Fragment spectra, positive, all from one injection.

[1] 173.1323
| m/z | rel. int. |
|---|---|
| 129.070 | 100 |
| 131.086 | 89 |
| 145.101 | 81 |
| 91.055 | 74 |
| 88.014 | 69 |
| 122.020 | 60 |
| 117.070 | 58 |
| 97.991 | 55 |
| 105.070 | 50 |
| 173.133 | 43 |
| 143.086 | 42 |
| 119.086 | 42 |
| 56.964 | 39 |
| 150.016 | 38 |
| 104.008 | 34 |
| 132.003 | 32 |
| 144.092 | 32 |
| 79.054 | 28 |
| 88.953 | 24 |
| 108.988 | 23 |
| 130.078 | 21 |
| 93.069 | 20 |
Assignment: Ion formula C13H17+; adduct and structure open. tR 17.4 min.
Peaks:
- 79.054 = C6H7+
- 91.055 = C7H7+
- 93.069 = C7H9+
- 105.070 = C8H9+
- 117.070 = C9H9+
- 119.086 = C9H11+
- 129.070 = C10H9+
- 130.078 = C10H10+•
- 131.086 = C10H11+
- 143.086 = C11H11+
- 145.101 = C11H13+
- 173.133 = precursor

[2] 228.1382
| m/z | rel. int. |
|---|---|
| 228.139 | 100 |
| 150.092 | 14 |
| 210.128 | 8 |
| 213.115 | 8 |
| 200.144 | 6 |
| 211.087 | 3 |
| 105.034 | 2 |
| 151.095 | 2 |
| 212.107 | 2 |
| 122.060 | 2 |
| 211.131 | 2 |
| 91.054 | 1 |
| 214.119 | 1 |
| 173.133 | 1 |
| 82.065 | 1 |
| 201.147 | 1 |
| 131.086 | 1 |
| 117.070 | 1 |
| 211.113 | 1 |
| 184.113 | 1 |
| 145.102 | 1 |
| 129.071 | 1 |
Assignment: Ion formula C15H18NO+; adduct and structure open. tR 17.4 min.
Peaks:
- 82.065 = C5H8N+
- 91.054 = C7H7+
- 105.034 = C7H5O+
- 117.070 = C9H9+
- 122.060 = C7H8NO+
- 131.086 = C10H11+
- 145.102 = C11H13+
- 150.092 = C9H12NO+
- 173.133 = C13H17+
- 184.113 = C13H14N+
- 200.144 = C14H18N+
- 210.128 = C15H16N+
- 211.113 = C15H15O+
- 212.107 = C14H14NO+
- 213.115 = C14H15NO+•
- 228.139 = precursor

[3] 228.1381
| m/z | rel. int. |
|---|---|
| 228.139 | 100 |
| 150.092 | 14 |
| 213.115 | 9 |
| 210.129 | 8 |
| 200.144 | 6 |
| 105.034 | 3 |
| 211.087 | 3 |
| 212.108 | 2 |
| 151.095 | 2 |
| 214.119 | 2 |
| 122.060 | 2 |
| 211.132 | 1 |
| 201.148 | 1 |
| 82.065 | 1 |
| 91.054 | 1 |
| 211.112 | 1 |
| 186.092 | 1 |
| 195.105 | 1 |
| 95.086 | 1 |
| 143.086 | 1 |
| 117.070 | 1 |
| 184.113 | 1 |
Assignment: C15H18NO+; most likely C15H17NO as [M+H]+. No structure assigned. tR 17.3 min.
Peaks:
- 82.065 = C5H8N+
- 91.054 = C7H7+
- 95.086 = C7H11+
- 105.034 = C7H5O+
- 117.070 = C9H9+
- 122.060 = C7H8NO+
- 143.086 = C11H11+
- 150.092 = C9H12NO+
- 186.092 = C12H12NO+
- 200.144 = C14H18N+
- 210.129 = C15H16N+
- 211.112 = C15H15O+
- 212.108 = C14H14NO+
- 213.115 = C14H15NO+•
- 228.139 = precursor

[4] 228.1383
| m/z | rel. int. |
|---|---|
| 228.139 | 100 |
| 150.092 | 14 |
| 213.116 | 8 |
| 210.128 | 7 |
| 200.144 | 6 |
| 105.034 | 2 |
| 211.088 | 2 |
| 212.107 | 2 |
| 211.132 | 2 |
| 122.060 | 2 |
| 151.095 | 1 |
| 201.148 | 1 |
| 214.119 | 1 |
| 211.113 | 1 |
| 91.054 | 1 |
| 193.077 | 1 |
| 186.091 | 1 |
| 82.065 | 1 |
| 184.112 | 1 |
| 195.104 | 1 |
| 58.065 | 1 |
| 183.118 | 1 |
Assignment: C15H18NO+; most likely C15H17NO as [M+H]+. No structure assigned. tR 17.3 min.
Peaks:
- 58.065 = C3H8N+
- 82.065 = C5H8N+
- 91.054 = C7H7+
- 105.034 = C7H5O+
- 122.060 = C7H8NO+
- 150.092 = C9H12NO+
- 183.118 = C14H15+
- 184.112 = C13H14N+
- 186.091 = C12H12NO+
- 200.144 = C14H18N+
- 210.128 = C15H16N+
- 211.113 = C15H15O+
- 212.107 = C14H14NO+
- 213.116 = C14H15NO+•
- 228.139 = precursor

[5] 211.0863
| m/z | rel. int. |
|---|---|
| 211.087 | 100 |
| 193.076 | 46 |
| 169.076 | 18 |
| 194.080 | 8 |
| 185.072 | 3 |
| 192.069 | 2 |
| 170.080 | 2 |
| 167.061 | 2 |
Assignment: Neutral formula C13H10N2O ([M+H]+); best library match 1-acetyl beta carboline, SMILES CC(=O)c1nccc2c1[nH]c1ccccc12. Belongs to Harmala alkaloids. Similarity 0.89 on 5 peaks. tR 17.3 min.
Peaks:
- 167.061 = C11H7N2+
- 169.076 = C11H9N2+
- 185.072 = C11H9N2O+
- 193.076 = C13H9N2+
- 211.087 = precursor

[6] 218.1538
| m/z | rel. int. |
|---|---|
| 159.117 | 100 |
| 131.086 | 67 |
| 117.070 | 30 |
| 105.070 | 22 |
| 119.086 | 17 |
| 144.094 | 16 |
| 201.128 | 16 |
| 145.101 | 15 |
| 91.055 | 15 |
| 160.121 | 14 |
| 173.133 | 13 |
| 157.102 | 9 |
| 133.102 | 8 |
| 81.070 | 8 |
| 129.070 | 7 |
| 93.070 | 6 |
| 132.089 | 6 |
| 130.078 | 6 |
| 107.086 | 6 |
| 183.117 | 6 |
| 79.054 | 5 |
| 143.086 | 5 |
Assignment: Ion formula C14H20NO+; adduct and structure open. tR 17.5 min.
Peaks:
- 79.054 = C6H7+
- 81.070 = C6H9+
- 91.055 = C7H7+
- 93.070 = C7H9+
- 105.070 = C8H9+
- 107.086 = C8H11+
- 117.070 = C9H9+
- 119.086 = C9H11+
- 129.070 = C10H9+
- 131.086 = C10H11+
- 133.102 = C10H13+
- 143.086 = C11H11+
- 144.094 = C11H12+•
- 145.101 = C11H13+
- 157.102 = C12H13+
- 159.117 = C12H15+
- 173.133 = C13H17+
- 183.117 = C14H15+
- 201.128 = C14H17O+

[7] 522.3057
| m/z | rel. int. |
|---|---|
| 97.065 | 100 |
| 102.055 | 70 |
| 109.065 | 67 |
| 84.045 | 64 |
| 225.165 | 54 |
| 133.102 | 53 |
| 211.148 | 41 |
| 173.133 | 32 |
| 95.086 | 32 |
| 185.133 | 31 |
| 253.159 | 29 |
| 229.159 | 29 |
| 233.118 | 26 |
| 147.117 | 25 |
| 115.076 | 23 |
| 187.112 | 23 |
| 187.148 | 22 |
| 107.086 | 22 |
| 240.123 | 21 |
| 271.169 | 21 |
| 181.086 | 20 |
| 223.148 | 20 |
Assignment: Ion formula C28H44NO8+; adduct and structure open. tR 17.3 min.
Peaks:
- 84.045 = C4H6NO+
- 95.086 = C7H11+
- 97.065 = C6H9O+
- 102.055 = C4H8NO2+
- 107.086 = C8H11+
- 109.065 = C7H9O+
- 115.076 = C6H11O2+
- 133.102 = C10H13+
- 147.117 = C11H15+
- 173.133 = C13H17+
- 181.086 = C10H13O3+
- 185.133 = C14H17+
- 187.112 = C13H15O+
- 187.148 = C14H19+
- 211.148 = C16H19+
- 223.148 = C17H19+
- 225.165 = C17H21+
- 229.159 = C16H21O+
- 233.118 = C14H17O3+
- 240.123 = C12H18NO4+
- 253.159 = C18H21O+
- 271.169 = C18H23O2+

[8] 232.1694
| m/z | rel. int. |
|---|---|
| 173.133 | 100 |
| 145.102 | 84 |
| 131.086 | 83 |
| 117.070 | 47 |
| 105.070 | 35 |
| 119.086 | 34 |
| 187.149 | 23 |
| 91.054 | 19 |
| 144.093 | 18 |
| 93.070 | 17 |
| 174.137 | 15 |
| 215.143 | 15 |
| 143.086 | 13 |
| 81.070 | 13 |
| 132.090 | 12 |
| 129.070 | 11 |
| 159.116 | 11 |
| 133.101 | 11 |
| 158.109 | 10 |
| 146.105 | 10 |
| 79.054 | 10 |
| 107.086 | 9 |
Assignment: Ion formula C15H22NO+; adduct and structure open. tR 17.4 min.
Peaks:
- 79.054 = C6H7+
- 81.070 = C6H9+
- 91.054 = C7H7+
- 93.070 = C7H9+
- 105.070 = C8H9+
- 107.086 = C8H11+
- 117.070 = C9H9+
- 119.086 = C9H11+
- 129.070 = C10H9+
- 131.086 = C10H11+
- 133.101 = C10H13+
- 143.086 = C11H11+
- 144.093 = C11H12+•
- 145.102 = C11H13+
- 158.109 = C12H14+•
- 173.133 = C13H17+
- 187.149 = C14H19+
- 215.143 = C15H19O+

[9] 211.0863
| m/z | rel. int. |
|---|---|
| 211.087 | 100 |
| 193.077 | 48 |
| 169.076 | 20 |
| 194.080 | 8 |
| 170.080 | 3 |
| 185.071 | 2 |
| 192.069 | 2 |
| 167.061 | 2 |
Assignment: Neutral formula C13H10N2O ([M+H]+); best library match 1-acetyl beta carboline, SMILES CC(=O)c1nccc2c1[nH]c1ccccc12. Compound class: Harmala alkaloids. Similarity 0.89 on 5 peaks. tR 17.3 min.
Peaks:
- 167.061 = C11H7N2+
- 169.076 = C11H9N2+
- 185.071 = C11H9N2O+
- 193.077 = C13H9N2+
- 211.087 = precursor

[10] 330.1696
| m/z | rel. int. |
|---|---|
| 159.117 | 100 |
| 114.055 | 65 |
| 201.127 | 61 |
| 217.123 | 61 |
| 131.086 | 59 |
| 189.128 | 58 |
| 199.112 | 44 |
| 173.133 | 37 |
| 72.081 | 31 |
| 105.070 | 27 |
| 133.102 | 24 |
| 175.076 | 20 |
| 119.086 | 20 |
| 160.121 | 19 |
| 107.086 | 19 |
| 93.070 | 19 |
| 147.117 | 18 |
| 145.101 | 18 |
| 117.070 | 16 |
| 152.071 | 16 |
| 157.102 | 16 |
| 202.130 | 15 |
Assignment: C19H24NO4+; most likely C19H23NO4 as [M+H]+. No structure assigned. tR 17.7 min.
Peaks:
- 72.081 = C4H10N+
- 93.070 = C7H9+
- 105.070 = C8H9+
- 107.086 = C8H11+
- 114.055 = C5H8NO2+
- 117.070 = C9H9+
- 119.086 = C9H11+
- 131.086 = C10H11+
- 133.102 = C10H13+
- 145.101 = C11H13+
- 147.117 = C11H15+
- 152.071 = C8H10NO2+
- 157.102 = C12H13+
- 159.117 = C12H15+
- 173.133 = C13H17+
- 175.076 = C11H11O2+
- 189.128 = C13H17O+
- 199.112 = C14H15O+
- 201.127 = C14H17O+
- 217.123 = C14H17O2+

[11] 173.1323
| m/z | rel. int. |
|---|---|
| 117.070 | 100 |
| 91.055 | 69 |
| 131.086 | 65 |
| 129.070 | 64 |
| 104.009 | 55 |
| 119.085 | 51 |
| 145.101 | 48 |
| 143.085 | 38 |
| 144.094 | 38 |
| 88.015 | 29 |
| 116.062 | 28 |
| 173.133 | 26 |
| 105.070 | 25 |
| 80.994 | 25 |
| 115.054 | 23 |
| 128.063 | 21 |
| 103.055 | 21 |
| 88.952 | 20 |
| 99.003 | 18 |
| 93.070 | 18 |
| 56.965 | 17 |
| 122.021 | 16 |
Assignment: Ion formula C13H17+; adduct and structure open. tR 17.4 min.
Peaks:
- 91.055 = C7H7+
- 93.070 = C7H9+
- 103.055 = C8H7+
- 105.070 = C8H9+
- 115.054 = C9H7+
- 116.062 = C9H8+•
- 117.070 = C9H9+
- 119.085 = C9H11+
- 129.070 = C10H9+
- 131.086 = C10H11+
- 143.085 = C11H11+
- 144.094 = C11H12+•
- 145.101 = C11H13+
- 173.133 = precursor

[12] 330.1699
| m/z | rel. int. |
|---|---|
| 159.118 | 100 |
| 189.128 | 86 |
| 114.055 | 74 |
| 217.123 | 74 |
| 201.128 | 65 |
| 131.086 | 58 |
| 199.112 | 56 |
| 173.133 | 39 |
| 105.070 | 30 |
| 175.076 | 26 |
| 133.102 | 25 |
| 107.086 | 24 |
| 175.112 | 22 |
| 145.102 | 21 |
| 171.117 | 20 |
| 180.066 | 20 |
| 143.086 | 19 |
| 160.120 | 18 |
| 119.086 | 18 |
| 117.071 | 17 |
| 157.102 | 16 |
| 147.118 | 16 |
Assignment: C19H24NO4+; most likely C19H23NO4 as [M+H]+. No structure assigned. tR 17.6 min.
Peaks:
- 105.070 = C8H9+
- 107.086 = C8H11+
- 114.055 = C5H8NO2+
- 117.071 = C9H9+
- 119.086 = C9H11+
- 131.086 = C10H11+
- 133.102 = C10H13+
- 143.086 = C11H11+
- 145.102 = C11H13+
- 147.118 = C11H15+
- 157.102 = C12H13+
- 159.118 = C12H15+
- 171.117 = C13H15+
- 173.133 = C13H17+
- 175.076 = C11H11O2+
- 175.112 = C12H15O+
- 180.066 = C9H10NO3+
- 189.128 = C13H17O+
- 199.112 = C14H15O+
- 201.128 = C14H17O+
- 217.123 = C14H17O2+

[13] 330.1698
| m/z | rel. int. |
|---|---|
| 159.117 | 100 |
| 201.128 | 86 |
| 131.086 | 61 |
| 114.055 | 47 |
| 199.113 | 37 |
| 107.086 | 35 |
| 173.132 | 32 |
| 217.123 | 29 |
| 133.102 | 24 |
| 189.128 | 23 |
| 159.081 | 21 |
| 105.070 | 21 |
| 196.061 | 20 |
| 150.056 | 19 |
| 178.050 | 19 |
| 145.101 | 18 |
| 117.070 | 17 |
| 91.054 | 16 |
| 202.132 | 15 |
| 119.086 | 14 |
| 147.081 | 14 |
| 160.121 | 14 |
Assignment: Ion formula C19H24NO4+; adduct and structure open. tR 17.8 min.
Peaks:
- 91.054 = C7H7+
- 105.070 = C8H9+
- 107.086 = C8H11+
- 114.055 = C5H8NO2+
- 117.070 = C9H9+
- 119.086 = C9H11+
- 131.086 = C10H11+
- 133.102 = C10H13+
- 145.101 = C11H13+
- 147.081 = C10H11O+
- 150.056 = C8H8NO2+
- 159.081 = C11H11O+
- 159.117 = C12H15+
- 173.132 = C13H17+
- 178.050 = C9H8NO3+
- 189.128 = C13H17O+
- 196.061 = C9H10NO4+
- 199.113 = C14H15O+
- 201.128 = C14H17O+
- 217.123 = C14H17O2+

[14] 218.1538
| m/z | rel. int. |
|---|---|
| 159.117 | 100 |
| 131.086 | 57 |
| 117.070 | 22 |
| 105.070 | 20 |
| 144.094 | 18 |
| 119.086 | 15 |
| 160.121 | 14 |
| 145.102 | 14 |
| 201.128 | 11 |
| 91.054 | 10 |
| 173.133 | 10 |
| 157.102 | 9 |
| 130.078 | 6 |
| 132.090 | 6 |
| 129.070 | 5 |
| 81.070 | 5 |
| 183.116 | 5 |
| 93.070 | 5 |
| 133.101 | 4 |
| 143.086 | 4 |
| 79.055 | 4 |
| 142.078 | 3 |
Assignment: Ion formula C14H20NO+; adduct and structure open. tR 17.5 min.
Peaks:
- 81.070 = C6H9+
- 91.054 = C7H7+
- 93.070 = C7H9+
- 105.070 = C8H9+
- 117.070 = C9H9+
- 119.086 = C9H11+
- 129.070 = C10H9+
- 131.086 = C10H11+
- 133.101 = C10H13+
- 144.094 = C11H12+•
- 145.102 = C11H13+
- 157.102 = C12H13+
- 159.117 = C12H15+
- 173.133 = C13H17+
- 183.116 = C14H15+
- 201.128 = C14H17O+

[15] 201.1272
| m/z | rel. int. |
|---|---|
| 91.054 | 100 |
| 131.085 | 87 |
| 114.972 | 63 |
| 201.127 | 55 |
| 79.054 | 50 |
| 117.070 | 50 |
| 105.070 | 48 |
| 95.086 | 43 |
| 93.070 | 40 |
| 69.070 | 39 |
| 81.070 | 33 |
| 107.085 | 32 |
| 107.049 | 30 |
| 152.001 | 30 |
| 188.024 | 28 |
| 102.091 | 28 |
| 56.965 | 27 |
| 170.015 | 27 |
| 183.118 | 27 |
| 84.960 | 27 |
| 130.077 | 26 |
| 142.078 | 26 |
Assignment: Ion formula C14H17O+; adduct and structure open. tR 17.6 min.
Peaks:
- 69.070 = C5H9+
- 79.054 = C6H7+
- 81.070 = C6H9+
- 91.054 = C7H7+
- 93.070 = C7H9+
- 95.086 = C7H11+
- 105.070 = C8H9+
- 107.049 = C7H7O+
- 107.085 = C8H11+
- 117.070 = C9H9+
- 131.085 = C10H11+
- 142.078 = C11H10+•
- 183.118 = C14H15+
- 201.127 = precursor

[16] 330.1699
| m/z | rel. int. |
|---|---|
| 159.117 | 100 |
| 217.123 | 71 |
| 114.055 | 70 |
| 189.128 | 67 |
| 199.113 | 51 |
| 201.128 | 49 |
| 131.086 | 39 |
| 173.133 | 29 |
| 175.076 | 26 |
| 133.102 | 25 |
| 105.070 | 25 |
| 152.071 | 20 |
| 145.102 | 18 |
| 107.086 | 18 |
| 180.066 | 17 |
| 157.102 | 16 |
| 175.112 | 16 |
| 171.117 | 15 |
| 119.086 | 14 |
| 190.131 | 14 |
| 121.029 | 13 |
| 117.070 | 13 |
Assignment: Ion formula C19H24NO4+; adduct and structure open. tR 17.6 min.
Peaks:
- 105.070 = C8H9+
- 107.086 = C8H11+
- 114.055 = C5H8NO2+
- 117.070 = C9H9+
- 119.086 = C9H11+
- 121.029 = C7H5O2+
- 131.086 = C10H11+
- 133.102 = C10H13+
- 145.102 = C11H13+
- 152.071 = C8H10NO2+
- 157.102 = C12H13+
- 159.117 = C12H15+
- 171.117 = C13H15+
- 173.133 = C13H17+
- 175.076 = C11H11O2+
- 175.112 = C12H15O+
- 180.066 = C9H10NO3+
- 189.128 = C13H17O+
- 199.113 = C14H15O+
- 201.128 = C14H17O+
- 217.123 = C14H17O2+

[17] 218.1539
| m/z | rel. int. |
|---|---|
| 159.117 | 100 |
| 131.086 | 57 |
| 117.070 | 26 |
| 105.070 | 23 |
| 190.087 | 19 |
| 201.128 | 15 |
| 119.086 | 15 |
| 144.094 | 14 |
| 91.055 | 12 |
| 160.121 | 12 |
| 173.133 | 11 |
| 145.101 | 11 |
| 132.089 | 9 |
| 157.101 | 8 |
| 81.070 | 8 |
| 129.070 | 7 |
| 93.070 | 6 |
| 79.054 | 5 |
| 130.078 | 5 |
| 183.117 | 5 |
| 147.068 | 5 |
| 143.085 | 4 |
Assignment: Ion formula C14H20NO+; adduct and structure open. tR 17.6 min.
Peaks:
- 79.054 = C6H7+
- 81.070 = C6H9+
- 91.055 = C7H7+
- 93.070 = C7H9+
- 105.070 = C8H9+
- 117.070 = C9H9+
- 119.086 = C9H11+
- 129.070 = C10H9+
- 131.086 = C10H11+
- 144.094 = C11H12+•
- 145.101 = C11H13+
- 157.101 = C12H13+
- 159.117 = C12H15+
- 173.133 = C13H17+
- 183.117 = C14H15+
- 201.128 = C14H17O+

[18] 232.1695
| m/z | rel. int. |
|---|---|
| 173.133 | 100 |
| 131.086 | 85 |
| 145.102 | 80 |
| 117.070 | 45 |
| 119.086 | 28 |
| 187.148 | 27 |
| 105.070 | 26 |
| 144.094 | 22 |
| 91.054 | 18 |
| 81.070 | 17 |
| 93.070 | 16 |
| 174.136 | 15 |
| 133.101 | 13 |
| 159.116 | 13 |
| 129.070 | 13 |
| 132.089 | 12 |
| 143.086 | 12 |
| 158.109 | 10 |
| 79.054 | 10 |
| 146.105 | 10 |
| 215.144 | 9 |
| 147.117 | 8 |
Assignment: Ion formula C15H22NO+; adduct and structure open. tR 17.4 min.
Peaks:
- 79.054 = C6H7+
- 81.070 = C6H9+
- 91.054 = C7H7+
- 93.070 = C7H9+
- 105.070 = C8H9+
- 117.070 = C9H9+
- 119.086 = C9H11+
- 129.070 = C10H9+
- 131.086 = C10H11+
- 133.101 = C10H13+
- 143.086 = C11H11+
- 144.094 = C11H12+•
- 145.102 = C11H13+
- 147.117 = C11H15+
- 158.109 = C12H14+•
- 159.116 = C12H15+
- 173.133 = C13H17+
- 187.148 = C14H19+
- 215.144 = C15H19O+

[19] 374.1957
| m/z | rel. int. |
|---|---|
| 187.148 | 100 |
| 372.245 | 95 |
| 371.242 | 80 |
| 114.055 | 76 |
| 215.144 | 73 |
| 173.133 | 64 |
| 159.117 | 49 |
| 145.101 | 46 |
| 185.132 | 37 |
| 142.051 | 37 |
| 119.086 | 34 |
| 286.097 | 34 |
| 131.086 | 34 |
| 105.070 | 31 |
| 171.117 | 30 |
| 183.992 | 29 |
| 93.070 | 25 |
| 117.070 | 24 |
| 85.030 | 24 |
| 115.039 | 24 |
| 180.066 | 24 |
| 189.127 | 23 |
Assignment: Ion formula C21H28NO5+; adduct and structure open. tR 17.7 min.
Peaks:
- 85.030 = C4H5O2+
- 93.070 = C7H9+
- 105.070 = C8H9+
- 114.055 = C5H8NO2+
- 115.039 = C5H7O3+
- 117.070 = C9H9+
- 119.086 = C9H11+
- 131.086 = C10H11+
- 142.051 = C6H8NO3+
- 145.101 = C11H13+
- 159.117 = C12H15+
- 171.117 = C13H15+
- 173.133 = C13H17+
- 180.066 = C9H10NO3+
- 185.132 = C14H17+
- 187.148 = C14H19+
- 189.127 = C13H17O+
- 215.144 = C15H19O+

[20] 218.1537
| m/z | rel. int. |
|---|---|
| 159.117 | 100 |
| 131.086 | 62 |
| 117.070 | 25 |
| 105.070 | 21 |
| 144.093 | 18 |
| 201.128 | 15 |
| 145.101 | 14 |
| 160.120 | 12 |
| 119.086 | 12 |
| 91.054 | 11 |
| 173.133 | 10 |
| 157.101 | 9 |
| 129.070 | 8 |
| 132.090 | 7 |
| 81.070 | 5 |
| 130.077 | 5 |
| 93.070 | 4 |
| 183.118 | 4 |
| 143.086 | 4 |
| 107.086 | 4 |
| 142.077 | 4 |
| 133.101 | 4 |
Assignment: Ion formula C14H20NO+; adduct and structure open. tR 17.5 min.
Peaks:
- 81.070 = C6H9+
- 91.054 = C7H7+
- 93.070 = C7H9+
- 105.070 = C8H9+
- 107.086 = C8H11+
- 117.070 = C9H9+
- 119.086 = C9H11+
- 129.070 = C10H9+
- 131.086 = C10H11+
- 143.086 = C11H11+
- 144.093 = C11H12+•
- 145.101 = C11H13+
- 157.101 = C12H13+
- 159.117 = C12H15+
- 173.133 = C13H17+
- 183.118 = C14H15+
- 201.128 = C14H17O+

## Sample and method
Sample origin: Streptomyces
MS platform: maXis
Preparation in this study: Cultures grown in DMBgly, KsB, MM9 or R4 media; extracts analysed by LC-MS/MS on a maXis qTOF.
Sample metadata: medium: R4; strain: DH12
Study: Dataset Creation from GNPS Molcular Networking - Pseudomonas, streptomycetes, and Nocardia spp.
